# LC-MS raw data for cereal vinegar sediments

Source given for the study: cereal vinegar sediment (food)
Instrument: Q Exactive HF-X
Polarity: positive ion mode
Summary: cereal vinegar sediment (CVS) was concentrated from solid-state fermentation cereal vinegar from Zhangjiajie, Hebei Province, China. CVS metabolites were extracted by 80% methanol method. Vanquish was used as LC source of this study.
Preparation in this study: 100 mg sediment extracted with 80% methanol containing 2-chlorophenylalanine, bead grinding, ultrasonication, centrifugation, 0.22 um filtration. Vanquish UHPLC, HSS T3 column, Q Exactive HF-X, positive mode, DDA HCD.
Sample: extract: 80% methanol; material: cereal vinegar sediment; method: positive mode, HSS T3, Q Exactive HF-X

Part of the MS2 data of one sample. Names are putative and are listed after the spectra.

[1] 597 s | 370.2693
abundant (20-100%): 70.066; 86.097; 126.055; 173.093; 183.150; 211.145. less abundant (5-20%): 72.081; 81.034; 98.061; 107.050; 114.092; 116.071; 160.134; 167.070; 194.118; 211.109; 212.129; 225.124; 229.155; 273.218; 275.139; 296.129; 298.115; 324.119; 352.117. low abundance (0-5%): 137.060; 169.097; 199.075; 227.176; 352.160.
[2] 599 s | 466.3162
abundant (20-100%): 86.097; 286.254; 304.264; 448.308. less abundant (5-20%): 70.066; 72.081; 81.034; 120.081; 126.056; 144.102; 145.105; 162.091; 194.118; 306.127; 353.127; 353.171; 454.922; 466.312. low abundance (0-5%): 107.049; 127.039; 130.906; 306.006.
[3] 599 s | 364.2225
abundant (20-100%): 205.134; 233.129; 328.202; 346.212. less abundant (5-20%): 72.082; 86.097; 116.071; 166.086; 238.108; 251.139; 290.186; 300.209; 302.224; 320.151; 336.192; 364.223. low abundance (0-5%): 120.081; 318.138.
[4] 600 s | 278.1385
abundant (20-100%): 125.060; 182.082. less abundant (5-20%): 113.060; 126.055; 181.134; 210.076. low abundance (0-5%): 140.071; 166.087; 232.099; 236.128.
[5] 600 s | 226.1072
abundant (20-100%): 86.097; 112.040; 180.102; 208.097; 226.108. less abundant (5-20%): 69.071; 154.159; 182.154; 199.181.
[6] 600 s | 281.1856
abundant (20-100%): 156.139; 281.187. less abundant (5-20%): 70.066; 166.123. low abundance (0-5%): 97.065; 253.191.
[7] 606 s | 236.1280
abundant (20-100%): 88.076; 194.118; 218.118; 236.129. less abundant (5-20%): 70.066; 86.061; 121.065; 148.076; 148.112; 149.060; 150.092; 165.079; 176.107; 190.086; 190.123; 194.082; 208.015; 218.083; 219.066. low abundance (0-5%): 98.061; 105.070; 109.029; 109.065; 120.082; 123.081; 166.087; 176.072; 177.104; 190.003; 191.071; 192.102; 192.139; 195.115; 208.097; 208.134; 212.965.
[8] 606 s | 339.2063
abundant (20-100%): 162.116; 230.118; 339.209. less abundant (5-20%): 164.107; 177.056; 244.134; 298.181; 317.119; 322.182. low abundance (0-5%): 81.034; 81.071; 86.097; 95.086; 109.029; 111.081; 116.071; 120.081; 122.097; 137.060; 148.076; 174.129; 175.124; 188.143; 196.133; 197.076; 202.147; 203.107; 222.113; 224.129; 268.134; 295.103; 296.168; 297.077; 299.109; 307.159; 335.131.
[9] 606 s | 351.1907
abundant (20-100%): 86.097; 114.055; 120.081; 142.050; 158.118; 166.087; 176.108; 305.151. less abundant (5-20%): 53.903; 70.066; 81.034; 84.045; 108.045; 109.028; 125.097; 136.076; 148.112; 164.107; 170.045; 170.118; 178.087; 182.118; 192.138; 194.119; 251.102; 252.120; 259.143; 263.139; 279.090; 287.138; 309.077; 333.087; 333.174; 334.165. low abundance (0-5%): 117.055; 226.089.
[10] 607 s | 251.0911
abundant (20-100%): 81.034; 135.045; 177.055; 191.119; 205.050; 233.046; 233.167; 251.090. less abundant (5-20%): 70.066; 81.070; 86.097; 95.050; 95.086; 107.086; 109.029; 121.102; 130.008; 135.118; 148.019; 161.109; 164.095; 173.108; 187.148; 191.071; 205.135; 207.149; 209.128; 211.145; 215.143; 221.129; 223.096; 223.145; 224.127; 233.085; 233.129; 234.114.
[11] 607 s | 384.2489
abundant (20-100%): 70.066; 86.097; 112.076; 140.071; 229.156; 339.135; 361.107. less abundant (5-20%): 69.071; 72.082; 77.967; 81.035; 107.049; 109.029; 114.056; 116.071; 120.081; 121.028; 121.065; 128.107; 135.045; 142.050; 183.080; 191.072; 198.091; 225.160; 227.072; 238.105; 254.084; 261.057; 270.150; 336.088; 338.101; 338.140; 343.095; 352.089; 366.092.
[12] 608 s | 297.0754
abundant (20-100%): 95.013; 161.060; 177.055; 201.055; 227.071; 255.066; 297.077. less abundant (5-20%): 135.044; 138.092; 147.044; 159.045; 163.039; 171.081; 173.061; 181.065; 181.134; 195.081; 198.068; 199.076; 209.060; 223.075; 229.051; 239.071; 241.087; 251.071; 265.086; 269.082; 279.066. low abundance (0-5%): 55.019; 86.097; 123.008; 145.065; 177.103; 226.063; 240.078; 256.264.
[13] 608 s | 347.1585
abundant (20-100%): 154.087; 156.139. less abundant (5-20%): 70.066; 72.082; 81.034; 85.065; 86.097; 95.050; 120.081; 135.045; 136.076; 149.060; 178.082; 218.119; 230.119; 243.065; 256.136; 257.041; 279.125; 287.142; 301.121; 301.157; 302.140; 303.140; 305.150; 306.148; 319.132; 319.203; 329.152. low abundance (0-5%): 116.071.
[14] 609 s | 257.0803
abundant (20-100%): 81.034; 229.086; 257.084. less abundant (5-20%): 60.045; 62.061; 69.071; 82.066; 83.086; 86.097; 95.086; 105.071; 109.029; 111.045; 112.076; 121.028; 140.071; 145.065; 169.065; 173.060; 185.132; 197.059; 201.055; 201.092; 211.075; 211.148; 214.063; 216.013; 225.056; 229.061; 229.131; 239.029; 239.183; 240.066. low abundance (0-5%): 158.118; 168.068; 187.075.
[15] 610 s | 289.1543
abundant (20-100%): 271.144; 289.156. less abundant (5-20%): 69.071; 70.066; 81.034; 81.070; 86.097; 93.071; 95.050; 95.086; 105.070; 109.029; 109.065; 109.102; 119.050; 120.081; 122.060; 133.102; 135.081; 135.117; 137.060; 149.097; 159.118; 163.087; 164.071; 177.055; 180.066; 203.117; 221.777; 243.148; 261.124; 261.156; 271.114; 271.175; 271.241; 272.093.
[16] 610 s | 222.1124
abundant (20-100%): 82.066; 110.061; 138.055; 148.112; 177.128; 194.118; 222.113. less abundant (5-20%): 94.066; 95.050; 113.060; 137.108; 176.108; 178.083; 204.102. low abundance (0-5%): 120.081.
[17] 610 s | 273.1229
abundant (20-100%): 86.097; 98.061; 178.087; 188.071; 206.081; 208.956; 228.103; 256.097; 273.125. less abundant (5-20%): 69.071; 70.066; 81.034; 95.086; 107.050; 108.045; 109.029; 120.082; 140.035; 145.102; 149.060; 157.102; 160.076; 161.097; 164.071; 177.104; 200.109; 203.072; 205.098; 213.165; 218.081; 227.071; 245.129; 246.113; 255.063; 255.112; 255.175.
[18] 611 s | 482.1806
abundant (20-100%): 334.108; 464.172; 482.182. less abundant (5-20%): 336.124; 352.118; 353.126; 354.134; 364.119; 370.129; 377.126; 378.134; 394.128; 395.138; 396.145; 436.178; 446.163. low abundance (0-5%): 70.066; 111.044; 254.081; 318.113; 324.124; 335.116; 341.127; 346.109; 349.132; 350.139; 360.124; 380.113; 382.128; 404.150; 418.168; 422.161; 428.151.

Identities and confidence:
1 (370.2693): C19H36N3O4+; most likely C19H35N3O4 as [M+H]+. No structure assigned.
Annotated peaks: m/z 273.218 C14H29N2O3+ (C5H7NO lost); m/z 229.155 C11H21N2O3+; m/z 227.176 C12H23N2O2+; m/z 225.124 C11H17N2O3+; m/z 212.129 C11H18NO3+; m/z 211.145 C11H19N2O2+; m/z 211.109 C10H15N2O3+; m/z 199.075 C13H11O2+; m/z 194.118 C11H16NO2+; m/z 183.150 C10H19N2O+; m/z 173.093 C7H13N2O3+; m/z 169.097 C8H13N2O2+; m/z 167.070 C9H11O3+; m/z 160.134 C8H18NO2+; m/z 137.060 C8H9O2+; m/z 126.055 C6H8NO2+; m/z 116.071 C5H10NO2+; m/z 114.092 C6H12NO+; m/z 107.050 C7H7O+; m/z 98.061 C5H8NO+; m/z 86.097 C5H12N+; m/z 81.034 C5H5O+; m/z 72.081 C4H10N+; m/z 70.066 C4H8N+
2 (466.3162): Ion formula C26H44NO6+; adduct and structure open. Estimated probability 1.00.
Annotated peaks: m/z 448.308 C26H42NO5+ (H2O lost); m/z 304.264 C20H34NO+; m/z 286.254 C20H32N+; m/z 194.118 C11H16NO2+; m/z 162.091 C10H12NO+; m/z 144.102 C7H14NO2+; m/z 127.039 C6H7O3+; m/z 126.056 C6H8NO2+; m/z 120.081 C8H10N+; m/z 107.049 C7H7O+; m/z 86.097 C5H12N+; m/z 81.034 C5H5O+; m/z 72.081 C4H10N+; m/z 70.066 C4H8N+
3 (364.2225): C19H30N3O4+; most likely C19H29N3O4 as [M+H]+. No structure assigned. Estimated probability 0.84.
Annotated peaks: m/z 364.223 C19H30N3O4+ (precursor); m/z 336.192 C17H26N3O4+ (C2H4 lost); m/z 328.202 C19H26N3O2+ (2 H2O lost); m/z 302.224 C18H28N3O+ (CH2O3 lost); m/z 300.209 C18H26N3O+ (CH2O2 + H2O lost); m/z 238.108 C12H16NO4+; m/z 233.129 C13H17N2O2+; m/z 205.134 C12H17N2O+; m/z 166.086 C9H12NO2+; m/z 120.081 C8H10N+; m/z 116.071 C5H10NO2+; m/z 86.097 C5H12N+; m/z 72.082 C4H10N+
4 (278.1385): Ion formula C15H20NO4+; adduct and structure open.
Annotated peaks: m/z 232.099 C13H14NO3+ (C2H6O lost); m/z 210.076 C10H12NO4+ (C5H8 lost); m/z 182.082 C9H12NO3+ (C6H8O lost); m/z 166.087 C9H12NO2+; m/z 140.071 C7H10NO2+; m/z 126.055 C6H8NO2+; m/z 125.060 C7H9O2+; m/z 113.060 C6H9O2+
5 (226.1072): Ion formula C11H16NO4+; adduct and structure open. Estimated probability 1.00.
Annotated peaks: m/z 226.108 C11H16NO4+ (precursor); m/z 208.097 C11H14NO3+ (H2O lost); m/z 180.102 C10H14NO2+ (CH2O2 lost); m/z 112.040 C5H6NO2+; m/z 86.097 C5H12N+; m/z 69.071 C5H9+
6 (281.1856): Ion formula C15H25N2O3+; adduct and structure open. Class: Carboxylic acids and derivatives. Estimated probability 0.95.
Annotated peaks: m/z 281.187 C15H25N2O3+ (precursor); m/z 253.191 C14H25N2O2+ (CO lost); m/z 166.123 C10H16NO+; m/z 156.139 C9H18NO+; m/z 97.065 C6H9O+; m/z 70.066 C4H8N+
7 (236.1280): Ion formula C13H18NO3+; adduct and structure open. Estimated probability 0.99.
Annotated peaks: m/z 236.129 C13H18NO3+ (precursor); m/z 218.118 C13H16NO2+ (H2O lost); m/z 208.134 C12H18NO2+ (CO lost); m/z 208.097 C11H14NO3+ (C2H4 lost); m/z 194.118 C11H16NO2+ (C2H2O lost); m/z 194.082 C10H12NO3+ (C3H6 lost); m/z 192.139 C12H18NO+ (CO2 lost); m/z 192.102 C11H14NO2+ (C2H4O lost); m/z 191.071 C11H11O3+ (C2H7N lost); m/z 190.123 C12H16NO+ (CH2O2 lost); m/z 190.086 C11H12NO2+ (C2H6O lost); m/z 176.107 C11H14NO+ (C2H4O2 lost); m/z 176.072 C10H10NO2+ (C3H8O lost); m/z 166.087 C9H12NO2+ (C4H6O lost); m/z 165.079 C9H11NO2+•; m/z 150.092 C9H12NO+ (C4H6O2 lost); m/z 149.060 C9H9O2+ (C4H9NO lost); m/z 148.112 C10H14N+ (C3H4O3 lost); m/z 148.076 C9H10NO+ (C4H8O2 lost); m/z 123.081 C8H11O+; m/z 121.065 C8H9O+; m/z 120.082 C8H10N+; m/z 109.065 C7H9O+; m/z 109.029 C6H5O2+; m/z 105.070 C8H9+; m/z 98.061 C5H8NO+; m/z 88.076 C4H10NO+; m/z 86.061 C4H8NO+; m/z 70.066 C4H8N+
8 (339.2063): Ion formula probably C21H27N2O2+. Estimated probability 0.84.
Annotated peaks: m/z 339.209 C21H27N2O2+ (precursor); m/z 322.182 C21H24NO2+ (NH3 lost); m/z 298.181 C19H24NO2+ (C2H3N lost); m/z 268.134 C17H18NO2+ (C4H9N lost); m/z 244.134 C15H18NO2+ (C6H9N lost); m/z 230.118 C14H16NO2+; m/z 203.107 C13H15O2+; m/z 196.133 C11H18NO2+; m/z 188.143 C13H18N+; m/z 175.124 C11H15N2+; m/z 174.129 C12H16N+; m/z 164.107 C10H14NO+; m/z 162.116 C10H14N2+•; m/z 148.076 C9H10NO+; m/z 137.060 C8H9O2+; m/z 122.097 C8H12N+; m/z 120.081 C8H10N+; m/z 116.071 C5H10NO2+; m/z 111.081 C7H11O+; m/z 109.029 C6H5O2+; m/z 95.086 C7H11+; m/z 86.097 C5H12N+; m/z 81.071 C6H9+; m/z 81.034 C5H5O+
9 (351.1907): C18H27N2O5+; most likely C18H26N2O5 as [M+H]+. No structure assigned. Estimated probability 0.72.
Annotated peaks: m/z 334.165 C18H24NO5+ (NH3 lost); m/z 305.151 C16H21N2O4+ (C2H6O lost); m/z 194.119 C11H16NO2+; m/z 192.138 C12H18NO+; m/z 182.118 C10H16NO2+; m/z 178.087 C10H12NO2+; m/z 176.108 C11H14NO+; m/z 170.118 C9H16NO2+; m/z 170.045 C7H8NO4+; m/z 166.087 C9H12NO2+; m/z 164.107 C10H14NO+; m/z 158.118 C8H16NO2+; m/z 148.112 C10H14N+; m/z 142.050 C6H8NO3+; m/z 136.076 C8H10NO+; m/z 125.097 C8H13O+; m/z 120.081 C8H10N+; m/z 117.055 C5H9O3+; m/z 114.055 C5H8NO2+; m/z 109.028 C6H5O2+; m/z 108.045 C6H6NO+; m/z 86.097 C5H12N+; m/z 84.045 C4H6NO+; m/z 81.034 C5H5O+; m/z 70.066 C4H8N+
10 (251.0911): Ion formula C13H15O5+; adduct and structure open.
Annotated peaks: m/z 251.090 C13H15O5+ (precursor); m/z 223.096 C12H15O4+ (CO lost); m/z 205.050 C11H9O4+ (C2H6O lost); m/z 191.071 C11H11O3+ (C2H4O2 lost); m/z 177.055 C10H9O3+ (C3H6O2 lost); m/z 135.118 C10H15+; m/z 135.045 C8H7O2+; m/z 121.102 C9H13+; m/z 109.029 C6H5O2+; m/z 107.086 C8H11+; m/z 95.086 C7H11+; m/z 95.050 C6H7O+; m/z 81.070 C6H9+; m/z 81.034 C5H5O+
11 (384.2489): C19H34N3O5+; most likely C19H33N3O5 as [M+H]+. No structure assigned.
Annotated peaks: m/z 270.150 C17H20NO2+; m/z 229.156 C11H21N2O3+; m/z 225.160 C12H21N2O2+; m/z 191.072 C11H11O3+; m/z 142.050 C6H8NO3+; m/z 140.071 C7H10NO2+; m/z 135.045 C8H7O2+; m/z 128.107 C7H14NO+; m/z 121.065 C8H9O+; m/z 121.028 C7H5O2+; m/z 120.081 C8H10N+; m/z 116.071 C5H10NO2+; m/z 114.056 C5H8NO2+; m/z 112.076 C6H10NO+; m/z 109.029 C6H5O2+; m/z 107.049 C7H7O+; m/z 86.097 C5H12N+; m/z 81.035 C5H5O+; m/z 72.082 C4H10N+; m/z 70.066 C4H8N+; m/z 69.071 C5H9+
12 (297.0754): Ion formula C17H13O5+; adduct and structure open.
Annotated peaks: m/z 297.077 C17H13O5+ (precursor); m/z 279.066 C17H11O4+ (H2O lost); m/z 269.082 C16H13O4+ (CO lost); m/z 255.066 C15H11O4+ (C2H2O lost); m/z 251.071 C16H11O3+ (CH2O2 lost); m/z 241.087 C15H13O3+ (C2O2 lost); m/z 239.071 C15H11O3+ (C2H2O2 lost); m/z 229.051 C13H9O4+ (C4H4O lost); m/z 227.071 C14H11O3+ (C3H2O2 lost); m/z 223.075 C15H11O2+ (C2H2O3 lost); m/z 209.060 C14H9O2+ (C3H4O3 lost); m/z 201.055 C12H9O3+ (C5H4O2 lost); m/z 199.076 C13H11O2+ (C4H2O3 lost); m/z 195.081 C14H11O+; m/z 181.065 C13H9O+; m/z 177.055 C10H9O3+; m/z 173.061 C11H9O2+; m/z 163.039 C9H7O3+; m/z 161.060 C10H9O2+; m/z 159.045 C10H7O2+; m/z 147.044 C9H7O2+; m/z 145.065 C10H9O+; m/z 135.044 C8H7O2+; m/z 95.013 C5H3O2+; m/z 55.019 C3H3O+
13 (347.1585): Ion formula C18H23N2O5+; adduct and structure open.
Annotated peaks: m/z 329.152 C18H21N2O4+ (H2O lost); m/z 305.150 C16H21N2O4+ (C2H2O lost); m/z 302.140 C17H20NO4+ (CH3NO lost); m/z 301.157 C17H21N2O3+ (CH2O2 lost); m/z 230.119 C14H16NO2+; m/z 218.119 C13H16NO2+; m/z 156.139 C9H18NO+; m/z 154.087 C8H12NO2+; m/z 149.060 C9H9O2+; m/z 136.076 C8H10NO+; m/z 135.045 C8H7O2+; m/z 120.081 C8H10N+; m/z 116.071 C5H10NO2+; m/z 95.050 C6H7O+; m/z 86.097 C5H12N+; m/z 85.065 C5H9O+; m/z 81.034 C5H5O+; m/z 72.082 C4H10N+; m/z 70.066 C4H8N+
14 (257.0803): Ion formula C15H13O4+; adduct and structure open. Estimated probability 0.99.
Annotated peaks: m/z 257.084 C15H13O4+ (precursor); m/z 229.086 C14H13O3+ (CO lost); m/z 225.056 C14H9O3+ (CH4O lost); m/z 211.075 C14H11O2+ (CH2O2 lost); m/z 201.092 C13H13O2+ (C2O2 lost); m/z 201.055 C12H9O3+ (C3H4O lost); m/z 187.075 C12H11O2+ (C3H2O2 lost); m/z 173.060 C11H9O2+ (C4H4O2 lost); m/z 169.065 C12H9O+ (C3H4O3 lost); m/z 145.065 C10H9O+; m/z 121.028 C7H5O2+; m/z 111.045 C6H7O2+; m/z 109.029 C6H5O2+; m/z 105.071 C8H9+; m/z 81.034 C5H5O+
15 (289.1543): Ion formula C16H21N2O3+; adduct and structure open.
Annotated peaks: m/z 289.156 C16H21N2O3+ (precursor); m/z 271.144 C16H19N2O2+ (H2O lost); m/z 261.124 C14H17N2O3+ (C2H4 lost); m/z 180.066 C9H10NO3+; m/z 177.055 C10H9O3+; m/z 164.071 C9H10NO2+; m/z 163.087 C9H11N2O+; m/z 159.118 C12H15+; m/z 149.097 C10H13O+; m/z 137.060 C8H9O2+; m/z 135.117 C10H15+; m/z 135.081 C9H11O+; m/z 133.102 C10H13+; m/z 122.060 C7H8NO+; m/z 120.081 C8H10N+; m/z 119.050 C8H7O+; m/z 109.102 C8H13+; m/z 109.065 C7H9O+; m/z 109.029 C6H5O2+; m/z 105.070 C8H9+; m/z 95.086 C7H11+; m/z 95.050 C6H7O+; m/z 93.071 C7H9+; m/z 86.097 C5H12N+; m/z 81.070 C6H9+; m/z 81.034 C5H5O+; m/z 70.066 C4H8N+; m/z 69.071 C5H9+
16 (222.1124): Ion formula C12H16NO3+; adduct and structure open. Estimated probability 1.00.
Annotated peaks: m/z 222.113 C12H16NO3+ (precursor); m/z 204.102 C12H14NO2+ (H2O lost); m/z 194.118 C11H16NO2+ (CO lost); m/z 176.108 C11H14NO+ (CH2O2 lost); m/z 148.112 C10H14N+ (C2H2O3 lost); m/z 138.055 C7H8NO2+ (C5H8O lost); m/z 120.081 C8H10N+; m/z 113.060 C6H9O2+; m/z 110.061 C6H8NO+; m/z 95.050 C6H7O+; m/z 94.066 C6H8N+; m/z 82.066 C5H8N+
17 (273.1229): Ion formula probably C15H17N2O3+.
Annotated peaks: m/z 273.125 C15H17N2O3+ (precursor); m/z 256.097 C15H14NO3+ (NH3 lost); m/z 246.113 C14H16NO3+ (HCN lost); m/z 245.129 C14H17N2O2+ (CO lost); m/z 228.103 C14H14NO2+ (CH3NO lost); m/z 227.071 C14H11O3+ (CH6N2 lost); m/z 205.098 C11H13N2O2+ (C4H4O lost); m/z 203.072 C12H11O3+ (C3H6N2 lost); m/z 188.071 C11H10NO2+ (C4H7NO lost); m/z 178.087 C10H12NO2+ (C5H5NO lost); m/z 177.104 C10H13N2O+ (C5H4O2 lost); m/z 164.071 C9H10NO2+; m/z 161.097 C11H13O+; m/z 160.076 C10H10NO+; m/z 157.102 C12H13+; m/z 149.060 C9H9O2+; m/z 145.102 C11H13+; m/z 140.035 C6H6NO3+; m/z 120.082 C8H10N+; m/z 109.029 C6H5O2+; m/z 108.045 C6H6NO+; m/z 107.050 C7H7O+; m/z 98.061 C5H8NO+; m/z 95.086 C7H11+; m/z 86.097 C5H12N+; m/z 81.034 C5H5O+; m/z 70.066 C4H8N+; m/z 69.071 C5H9+
18 (482.1806): Ion formula C26H28NO8+; adduct and structure open.
Annotated peaks: m/z 482.182 C26H28NO8+ (precursor); m/z 464.172 C26H26NO7+ (H2O lost); m/z 446.163 C26H24NO6+ (2 H2O lost); m/z 436.178 C25H26NO6+ (CH2O2 lost); m/z 428.151 C26H22NO5+ (3 H2O lost); m/z 422.161 C24H24NO6+ (C2H4O2 lost); m/z 404.150 C24H22NO5+ (C2H6O3 lost); m/z 396.145 C22H22NO6+ (C4H6O2 lost); m/z 395.138 C22H21NO6+•; m/z 378.134 C22H20NO5+; m/z 377.126 C19H21O8+; m/z 370.129 C20H20NO6+; m/z 364.119 C21H18NO5+; m/z 360.124 C22H18NO4+; m/z 353.126 C17H21O8+; m/z 352.118 C20H18NO5+; m/z 350.139 C21H20NO4+; m/z 346.109 C21H16NO4+; m/z 336.124 C20H18NO4+; m/z 334.108 C20H16NO4+; m/z 324.124 C19H18NO4+; m/z 318.113 C20H16NO3+; m/z 111.044 C6H7O2+; m/z 70.066 C4H8N+
